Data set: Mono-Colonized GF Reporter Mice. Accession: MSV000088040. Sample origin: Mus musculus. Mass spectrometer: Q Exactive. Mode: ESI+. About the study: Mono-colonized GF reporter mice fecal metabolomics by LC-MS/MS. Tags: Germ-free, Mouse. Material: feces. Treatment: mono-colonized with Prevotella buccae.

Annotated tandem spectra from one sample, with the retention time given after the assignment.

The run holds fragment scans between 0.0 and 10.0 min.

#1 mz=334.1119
60.0448 5 C2H6NO+
70.0291 9 C3H4NO+
70.0655 4
84.0446 6 C4H6NO+
84.0809 15 C5H10N+
86.0965 18 C5H12N+
100.9807 4
110.0713 6 C5H8N3+
114.1320 4
115.0694 4
116.0707 4 C5H10NO2+
119.9652 4
130.0503 7 C5H8NO3+
130.0864 5 C6H12NO2+
132.1022 6 C6H14NO2+
132.8947 4
142.0228 4
157.0610 6 C6H9N2O3+
185.1197 4
201.1235 5 C9H17N2O3+
202.0704 100 C7H9N5NaO+
203.0665 6 C7H11N2O5+
243.1340 5
272.2000 5
334.1131 26 precursor
Result: C12H17N5NaO5+; most likely C12H17N5O5 as [M+Na]+. No structure assigned. Class: Purine nucleosides. Observed at 0.66 min.
Chance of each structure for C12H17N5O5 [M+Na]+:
  24% N2,N2-Dimethylguanosine, CN(C)c1nc2c(ncn2C2OC(CO)C(O)C2O)c(=O)[nH]1
  3% OCCNc1ncnc2c1ncn2C1OC(CO)C(O)C1O
  73% not listed

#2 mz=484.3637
85.0285 8 C4H5O2+
89.0600 8
93.0700 9 C7H9+
95.0856 12 C7H11+
107.0860 13 C8H11+
107.0971 8
109.1014 8 C8H13+
121.1017 12 C9H13+
123.0809 14 C8H11O+
123.1171 16 C9H15+
126.0843 8
133.1021 9 C10H13+
141.1281 9 C9H17O+
145.1017 20 C11H13+
157.1011 8 C12H13+
159.1172 26 C12H15+
161.1327 10 C12H17+
173.0819 9 C8H13O4+
173.1326 9 C13H17+
187.1483 8 C14H19+
213.1654 7
227.1798 9 C17H23+
241.1953 14 C18H25+
251.1617 8
251.1810 8 C19H23+
253.1957 13 C19H25+
255.2124 9
343.3565 7 C22H47O2+
350.4317 8
367.3067 10
395.2963 12 C27H39O2+ loss of H11NO4
395.3318 28
413.3048 100 C27H41O3+ loss of H9NO3
414.3078 42
431.3155 31 C27H43O4+ loss of 2 H2O + NH3
432.3182 13
Result: C27H50NO6+; most likely C27H46O6 as [M+NH4]+. No structure assigned. Observed at 4.33 min.
Chance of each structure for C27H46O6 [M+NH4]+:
  13% CC(CCC(O)C(C)C(=O)O)C1CCC2C3C(O)CC4CC(O)CCC4(C)C3CC(O)C12C
  11% CC(CCCC(C)(O)C(=O)O)C1CCC2C3C(O)CC4CC(O)CCC4(C)C3CC(O)C12C
  3% CC(CCC(O)C(C)C(=O)O)C1C(O)CC2C3C(O)CC4CC(O)CCC4(C)C3CCC21C
  73% not listed

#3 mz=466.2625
81.0701 8 C6H9+
89.0598 5
93.0699 9 C7H9+
95.0856 16 C7H11+
97.0650 16 C6H9O+
99.0441 7 C5H7O2+
101.0599 5 C5H9O2+
107.0859 5 C8H11+
109.1013 7 C8H13+
119.0860 6 C9H11+
121.1015 10 C9H13+
123.0805 6 C8H11O+
126.0223 100 C2H8NO3S+
131.0859 7 C10H11+
133.1015 10 C10H13+
145.1015 11 C11H13+
147.1171 10 C11H15+
157.1012 5 C12H13+
159.1169 12 C12H15+
161.1328 9 C12H17+
173.1329 6 C13H17+
175.1483 5 C13H19+
199.1489 8 C15H19+
213.1638 6 C16H21+
215.1434 7 C15H19O+
273.0759 5
279.2101 5 C21H27+
281.2268 20 C21H29+
295.2421 9 C22H31+
299.2368 8 C21H31O+
305.2264 11 C23H29+
323.2365 23 C23H31O+
324.2411 8
341.2477 7 C23H33O2+
448.2519 15 C25H38NO4S+ loss of H2O
466.2617 7 precursor
Result: The ion is C25H40NO5S+. Observed at 3.05 min.

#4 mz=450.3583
62.9115 5
81.0702 8 C6H9+
91.8882 13
91.8907 8
93.0701 7 C7H9+
97.0650 19 C6H9O+
97.1014 11 C7H13+
99.0442 10 C5H7O2+
105.0206 6
107.0855 10 C8H11+
109.1015 10 C8H13+
121.1016 10 C9H13+
123.0420 9
123.0805 10 C8H11O+
123.8869 6
138.0754 7
143.0855 8 C11H11+
145.1013 12 C11H13+
147.1177 7 C11H15+
152.9834 6
159.1170 10 C12H15+
168.9268 6
173.1330 8 C13H17+
185.1328 7 C14H17+
187.1486 8 C14H19+
212.1767 6
241.1947 8 C18H25+
255.2102 8
394.4839 7
397.3108 100 C27H41O2+ loss of 2 H2O + NH3
398.3145 18
415.3204 31 C27H43O3+ loss of H2O + NH3
416.3246 7
Result: C27H48NO4+; most likely C27H44O4 as [M+NH4]+. No structure assigned. Class: Steroids and steroid derivatives. Observed at 4.39 min.
Chance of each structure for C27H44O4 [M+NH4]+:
  26% Calcitetrol, C=C1C(=CC=C2CCCC3(C)C2CCC3C(C)CCC(O)C(C)(C)O)CC(O)CC1O
  17% 3beta,7alpha-Dihydroxy-5-cholestenoate, CC(CCCC(C)C1CCC2C3C(O)C=C4CC(O)CCC4(C)C3CCC12C)C(=O)O
  7% CC12CC(CCCCCCCC(=O)O)C3C(CCC4CC(=O)CCC43C)C1CCC2O
  5% 1-alpha-25,26-dihydroxy-vitamin D3, C=C1C(=CC=C2CCCC3(C)C2CCC3C(C)CCCC(C)(O)CO)CC(O)CC1O
  4% CCC1C(O)C2C3CCC(C(C)CCC(=O)O)C3(C)CCC2C2(C)CCC(=O)CC12C
  41% not listed

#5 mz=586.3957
57.0703 6 C4H9+
88.1120 4
89.0598 14
91.8887 5
95.0491 5 C6H7O+
99.1285 4
121.8885 5
123.0443 100 C7H7O2+
147.0445 18 C9H7O2+
228.1614 5
259.0389 4
260.0921 4 C14H14NO4+
272.2420 5
315.1916 5
337.3940 5
375.3266 32 C25H43O2+
376.3298 12
393.3365 19 C25H45O3+
394.3389 7
408.5010 4
Result: C31H56NO9+; most likely C31H52O9 as [M+NH4]+. No structure assigned. Observed at 5.62 min.

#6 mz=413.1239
70.0655 6 C4H8N+
84.0809 7 C5H10N+
97.0285 24 C5H5O2+
120.0812 2
122.0272 3
130.0503 12 C5H8NO3+
136.0622 100 C5H6N5+
137.0656 6
162.0223 8 C5H8NO3S+
166.0866 2
200.0382 5 C8H10NO3S+
218.0481 5 C8H12NO4S+
224.0382 2
242.0484 4
251.1030 3
Result: C15H21N6O6S+; most likely C15H20N6O6S as [M+H]+. No structure assigned. Class: 5'-deoxyribonucleosides. Observed at 0.48 min.
Chance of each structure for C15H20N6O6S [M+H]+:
  22% CC(=O)NC(CSCC1OC(n2cnc3c(N)ncnc32)C(O)C1O)C(=O)O (in silico)
  78% not listed

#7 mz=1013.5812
79.0543 5 C6H7+
81.0702 5 C6H9+
85.0648 6 C5H9O+
93.0701 5 C7H9+
95.0857 10 C7H11+
107.0858 4 C8H11+
109.1014 8 C8H13+
126.0222 100 C2H8NO3S+
128.0180 5
147.1171 8 C11H15+
159.1171 17 C12H15+
161.1329 8 C12H17+
173.1327 8 C13H17+
175.1123 4 C12H15O+
177.1279 6 C12H17O+
185.1330 6 C14H17+
199.1488 6 C15H19+
208.0642 15 C7H14NO4S+
213.1643 8 C16H21+
223.1488 4
235.2731 4
236.9817 4
288.1277 4 C13H22NO4S+
319.2421 10
337.2528 16
342.1745 4 C17H28NO4S+
355.2632 5 C24H35O2+
419.5005 4
449.8558 4
462.2666 18
463.2707 8
480.2780 20
481.2858 5
498.2877 15
570.3549 4
856.3685 4
Result: The ion is C52H89N2O13S2+. This ion alone may not settle the call. Observed at 3.42 min.

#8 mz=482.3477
81.0701 9 C6H9+
93.0699 6 C7H9+
95.0857 9 C7H11+
101.0599 6
107.0856 9 C8H11+
113.0963 9
119.0859 6 C9H11+
121.1015 6 C9H13+
123.0419 6
123.0806 8 C8H11O+
126.0223 5
133.1015 6 C10H13+
143.0857 6
145.1015 10 C11H13+
147.1171 17 C11H15+
157.1013 6 C12H13+
159.1168 13 C12H15+
161.1327 9 C12H17+
171.1169 6 C13H15+
173.1326 5 C13H17+
201.1644 6 C15H21+
213.1641 18 C16H21+
215.1794 6 C16H23+
225.1643 6 C17H21+
253.1949 21 C19H25+
281.2264 8
295.2420 8
301.1803 5
367.2998 13
383.2940 5
393.2794 7 C27H37O2+ loss of H11NO4
411.2897 100 C27H39O3+ loss of H9NO3
412.2922 28
413.3029 6
429.3000 52 C27H41O4+ loss of 2 H2O + NH3
430.3037 11
Result: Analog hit: trihydroxycholestanoic acid | CC(CCCC(C)C1CCC2C3C(O)CC4CC(O)CCC4(C)C3CC(O)C12C)C(=O)O | [M+NH4]+ | delta +13.9793 | +O -H2. So [M+NH4]+ of C27H44O6. Treat the relationship as a lead only. Observed at 4.51 min.

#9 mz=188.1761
60.0449 3
60.0812 60 C3H10N+
70.0292 2
70.0655 17 C4H8N+
71.0688 3
72.0811 17 C4H10N+
80.9480 4
82.9451 6
84.0445 7 C4H6NO+
84.0809 100 C5H10N+
85.0285 5
85.0649 4 C5H9O+
85.0843 4
86.0602 5 C4H8NO+
86.0966 3
96.0057 4
100.0758 16 C5H10NO+ loss of C4H12N2
102.0552 5
114.0552 3
114.0665 5
124.0372 16
126.0916 13
128.0711 3
129.1025 63 C6H13N2O+ loss of C3H9N
130.0502 90
130.0866 62
131.0537 3
144.1136 3
144.1385 6 C8H18NO+ loss of CH4N2
147.0255 4
147.1131 14
153.1025 4
171.1129 3
171.1494 7 C9H19N2O+ loss of NH3
172.0970 6
188.1763 7 precursor
Result: The ion is C9H22N3O+. Observed at 0.23 min.
Chance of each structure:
  15% N1-Acetylspermidine, CC(=O)NCCCNCCCCN as [M+H]+
  11% C[N+](C)(C)CC(=O)NCCCCN as [M]+ (in silico)
  74% not listed

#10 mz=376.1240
72.0811 6
84.0809 2
85.0284 3
86.0965 15
130.0501 2
137.0599 11 C8H9O2+
141.0189 3
148.0606 7
155.1179 2
165.0549 100 C9H9O3+
166.0581 9
183.0656 56 C9H11O4+
184.0687 6
189.0554 2
199.0945 4
201.1239 18
202.1272 3
229.1185 4
246.0596 2
Result: C15H22NO10+; most likely C15H18O10 as [M+NH4]+. No structure assigned. Class: Organooxygen compounds. Observed at 0.74 min.

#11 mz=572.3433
53.0650 7
81.0701 6 C6H9+
95.0858 14 C7H11+
96.9219 9
123.0443 96 C7H7O2+
147.0444 17 C9H7O2+
149.0595 9 C9H9O2+
170.1157 7
183.1172 8 C14H15+
361.2737 100 C23H37O3+
362.2767 32
379.2855 21 C23H39O4+
380.2888 9
385.2737 14
Result: C29H50NO10+; most likely C29H46O10 as [M+NH4]+. No structure assigned. Observed at 5.01 min.

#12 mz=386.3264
54.0109 3
54.0811 3
60.0813 13 C3H10N+
70.9034 4
81.0702 6 C6H9+
84.0809 16 C5H10N+
85.0285 100 C4H5O2+
87.0442 4
89.0597 7
91.8895 11
95.0857 11 C7H11+
97.0650 6 C6H9O+
99.0441 17 C5H7O2+
109.0649 5 C7H9O+
109.1015 8 C8H13+
111.0806 8 C7H11O+
113.0599 4
123.0809 13 C8H11O+
123.1172 5 C9H15+
125.0967 7 C8H13O+
133.0866 5
135.1174 5 C10H15+
147.1174 4
180.2023 5
182.1145 4
193.8722 4
199.0010 4
225.9242 4
248.1739 4
356.9410 4
386.3261 36 precursor
Result: The ion is C22H44NO4+. Class: Fatty Acyls. Observed at 5.10 min.

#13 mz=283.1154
73.0287 8 C3H5O2+
81.0700 6 C6H9+
86.0965 7
89.0599 21 C4H9O2+
91.8896 10
97.0651 8 C6H9O+
109.0648 13 C7H9O+
111.0444 9 C6H7O2+
114.0915 6
121.1012 8 C9H13+
123.0420 11 C5H8NaO2+
123.0806 11 C8H11O+
125.0602 7 C7H9O2+
133.0861 6 C6H13O3+
135.0810 7 C9H11O+
135.1171 9 C10H15+
137.0970 7 C9H13O+
139.0743 8
151.0757 6 C9H11O2+
164.1775 6
167.0704 6 C9H11O3+
173.9405 6
177.0886 7 C9H14NaO2+
192.1030 7
195.1361 21 C10H20NaO2+ loss of C2O4
197.0789 12 C8H14NaO4+ loss of C4H6O2
205.1228 6
209.0787 94 C9H14NaO4+ loss of C3H6O2
210.0827 8
223.0944 9 C10H16NaO4+ loss of C2H4O2
239.1183 7
239.1494 9
265.1419 9
267.1227 7
270.0520 7
283.1156 100 precursor
Result: C12H20NaO6+; most likely C12H20O6 as [M+Na]+. No structure assigned. Observed at 2.65 min.
Chance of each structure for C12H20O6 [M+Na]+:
  40% 1,2,3-tripropanoylglycerol, CCC(=O)OCC(COC(=O)CC)OC(=O)CC
  60% not listed

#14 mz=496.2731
81.0702 6 C6H9+
85.0649 7 C5H9O+
93.0701 6 C7H9+
95.0856 7 C7H11+
105.0702 6 C8H9+
107.0857 9 C8H11+
119.0860 6 C9H11+
120.0813 5
121.1017 5 C9H13+
126.0222 100 C2H8NO3S+
133.1018 6 C10H13+
135.1173 6
145.1014 7 C11H13+
147.1174 5 C11H15+
157.1012 8 C12H13+
159.1169 14 C12H15+
161.1329 6 C12H17+
183.1176 5 C14H15+
185.1328 8 C14H17+
199.1485 13 C15H19+
208.0640 17 C7H14NO4S+
209.1328 21 C16H17+
211.1481 10 C16H19+
213.1638 12 C16H21+
225.1642 8 C17H21+
227.1431 20 C16H19O+
227.1795 8
229.1594 6
241.1958 5
317.2264 7 C24H29+
319.2423 26
335.2371 22 C24H31O+
336.2397 8
337.2529 41
353.2487 6 C24H33O2+
462.2674 33
Result: C26H43NO7S, [M+H-H2O]+: (((3a,7a)-3,7-dihydroxy-12-oxo-24-oxocholan-24-yl)amino)ethanesulfonic acid or an isomer (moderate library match). CC(CCC(=O)NCCS(=O)(=O)O)C1CCC2C3C(O)CC4CC(O)CCC4(C)C3CC(=O)C12C. Observed at 3.21 min.

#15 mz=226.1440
67.0545 6 C5H7+
69.0702 8 C5H9+
76.0396 35 C2H6NO2+
81.0700 12 C6H9+
83.0494 4 C5H7O+
90.9767 10
95.0492 3
95.0856 5 C7H11+
100.1121 20 C6H14N+
107.0857 8 C8H11+
109.0650 10 C7H9O+
109.1014 100 C8H13+
110.1047 8
111.0443 7 C6H7O2+
112.0759 4 C6H10NO+
121.1015 15 C9H13+
123.0807 23 C8H11O+
123.1171 31 C9H15+
124.0760 3
124.1205 3
125.0601 5 C7H9O2+
133.1014 6 C10H13+ loss of C2H7NO3
139.1122 4
145.1014 4
149.0964 5 C10H13O+ loss of C2H7NO2
151.1120 13 C10H15O+ loss of C2H5NO2
158.0813 8 C7H12NO3+ loss of C5H8
163.1118 5 C11H15O+ loss of CH5NO2
165.0911 7 C10H13O2+ loss of C2H7NO
167.0706 4 C9H11O3+ loss of C3H9N
167.1065 7 C10H15O2+ loss of C2H5NO
170.0815 6 C8H12NO3+ loss of C4H8
180.1385 14 C11H18NO+ loss of CH2O2
209.1173 3
209.1651 4
226.1439 17 precursor
Result: The ion is C12H20NO3+. Class: Carboxylic acids and derivatives. Observed at 2.64 min.
